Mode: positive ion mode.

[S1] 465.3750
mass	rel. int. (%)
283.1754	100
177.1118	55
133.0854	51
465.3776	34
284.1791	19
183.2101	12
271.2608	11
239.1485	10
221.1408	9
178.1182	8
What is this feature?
Ion C25H53O7+, likely [M+H]+ of C25H52O7; structure open. Likely class: Organooxygen compounds. Estimated probability 0.94. tR 6.8 min.
Fragment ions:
  183.2101 = C13H27+
  239.1485 = C10H23O6+
  271.2608 = C17H35O2+
  283.1754 = C12H27O7+
  465.3776 = C25H53O7+ precursor
Chance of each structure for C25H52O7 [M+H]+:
  CCCCCCCCCCCCCOCCOCCOCCOCCOCCOCCO, p=21%
  CC(C)CCCCCCCCCCOCCOCCOCCOCCOCCOCCO, p=12%
  something else, p=67%

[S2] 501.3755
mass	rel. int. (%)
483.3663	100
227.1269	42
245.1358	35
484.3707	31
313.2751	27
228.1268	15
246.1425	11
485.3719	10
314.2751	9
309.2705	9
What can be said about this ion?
Composition C28H53O7+; not identified further. This ion alone may not settle the call. Estimated probability 0.91. tR 7.8 min.
Fragment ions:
  227.1269 = C12H19O4+
  245.1358 = C12H21O5+
  313.2751 = C19H37O3+
  483.3663 = C28H51O6+ (loss of H2O)

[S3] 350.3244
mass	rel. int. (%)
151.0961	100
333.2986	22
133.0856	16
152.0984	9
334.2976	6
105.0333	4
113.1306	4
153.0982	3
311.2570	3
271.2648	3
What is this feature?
Ion C19H44NO4+, likely [M+NH4]+ of C19H40O4; structure open. Estimated probability 0.97. tR 6.8 min.
Fragment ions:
  151.0961 = C6H15O4+
  333.2986 = C19H41O4+ (loss of NH3)
Chance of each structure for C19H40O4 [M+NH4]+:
  2-[2-(2-tridecoxyethoxy)ethoxy]ethanol, CCCCCCCCCCCCCOCCOCCOCCO, p=10%
  2-[2-[2-(11-methyldodecoxy)ethoxy]ethoxy]ethanol, CC(C)CCCCCCCCCCOCCOCCOCCO, p=4%
  something else, p=86%

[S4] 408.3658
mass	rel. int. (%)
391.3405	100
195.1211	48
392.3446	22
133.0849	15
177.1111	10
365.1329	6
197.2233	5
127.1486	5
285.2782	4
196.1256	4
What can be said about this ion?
Ion C22H50NO5+, likely [M+NH4]+ of C22H46O5; structure open. Estimated probability 0.96. tR 7.4 min.
Fragment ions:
  127.1486 = C9H19+
  195.1211 = C8H19O5+
  197.2233 = C14H29+
  391.3405 = C22H47O5+ (loss of NH3)
Chance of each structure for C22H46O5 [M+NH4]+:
  2-[2-[2-(2-tetradecoxyethoxy)ethoxy]ethoxy]ethanol, CCCCCCCCCCCCCCOCCOCCOCCOCCO, p=45%
  CCCCCCCCCCC(C)CCOCCOCCOCCOCCO (in silico), p=3%
  something else, p=52%

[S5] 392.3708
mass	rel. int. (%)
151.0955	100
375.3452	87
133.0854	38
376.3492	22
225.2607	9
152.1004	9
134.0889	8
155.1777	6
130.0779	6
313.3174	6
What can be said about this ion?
Ion C22H50NO4+, likely [M+NH4]+ of C22H46O4; structure open. Estimated probability 0.94. tR 8.0 min.
Fragment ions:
  151.0955 = C6H15O4+
  155.1777 = C11H23+
  375.3452 = C22H47O4+ (loss of NH3)
Chance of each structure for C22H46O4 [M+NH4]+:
  2-[2-(2-hexadecoxyethoxy)ethoxy]ethanol, CCCCCCCCCCCCCCCCOCCOCCOCCO, p=29%
  2-[2-[2-(2-hexyldecoxy)ethoxy]ethoxy]ethanol, CCCCCCCCC(CCCCCC)COCCOCCOCCO, p=12%
  something else, p=59%

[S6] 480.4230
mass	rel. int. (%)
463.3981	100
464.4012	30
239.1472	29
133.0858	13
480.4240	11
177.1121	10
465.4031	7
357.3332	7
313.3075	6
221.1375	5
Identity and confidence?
Ion C26H58NO6+, likely [M+NH4]+ of C26H54O6; structure open. Likely class: Organooxygen compounds. Estimated probability 0.95. tR 8.0 min.
Fragment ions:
  239.1472 = C10H23O6+
  463.3981 = C26H55O6+ (loss of NH3)
  480.4240 = C26H58NO6+ precursor
Chance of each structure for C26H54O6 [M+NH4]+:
  2-[2-[2-[2-(2-hexadecoxyethoxy)ethoxy]ethoxy]ethoxy]ethanol, CCCCCCCCCCCCCCCCOCCOCCOCCOCCOCCO, p=46%
  something else, p=54%

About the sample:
Source: Homo sapiens
Acquired on: maXis
Study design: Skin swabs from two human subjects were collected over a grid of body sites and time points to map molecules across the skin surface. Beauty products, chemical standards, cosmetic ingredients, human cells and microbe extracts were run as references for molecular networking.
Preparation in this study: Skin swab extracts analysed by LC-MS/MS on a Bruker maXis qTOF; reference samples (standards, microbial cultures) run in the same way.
This injection: material: skin swab
Title: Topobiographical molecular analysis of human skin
